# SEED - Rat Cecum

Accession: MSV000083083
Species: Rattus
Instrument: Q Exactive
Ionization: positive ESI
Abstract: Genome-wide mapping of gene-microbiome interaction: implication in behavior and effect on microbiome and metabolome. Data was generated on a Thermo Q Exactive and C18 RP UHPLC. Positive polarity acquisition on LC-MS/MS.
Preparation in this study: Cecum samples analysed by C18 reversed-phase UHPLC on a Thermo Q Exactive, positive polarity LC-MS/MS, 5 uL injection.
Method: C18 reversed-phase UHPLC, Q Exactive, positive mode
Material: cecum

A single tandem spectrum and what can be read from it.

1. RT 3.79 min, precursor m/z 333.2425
['81.0700': 10.65 [C6H9+], '95.0857': 10.27 [C7H11+], '107.0859': 8.20 [C8H11+], '121.1016': 7.95 [C9H13+], '130.0656': 9.44, '149.1332': 12.01 [C11H17+ loss of C10H16O3], '161.1330': 7.65 [C12H17+ loss of C9H16O3], '297.2211': 13.89 [C21H29O+ loss of 2 H2O], '315.2302': 11.25, '333.2420': 100.00 [precursor]]
-> Composition C21H33O3+; not identified further.
Ranked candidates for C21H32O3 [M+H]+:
0.13 CC12CCC(O)CC1=CCC1C2CCC2(C)C1CCC21OC1CO
0.08 CC1CCC2C3CCC4CC(=O)C(=CO)C(O)C4(C)C3CCC12C
0.06 Alfaxalone, CC(=O)C1CCC2C3CCC4CC(O)CCC4(C)C3C(=O)CC12C
0.73 other
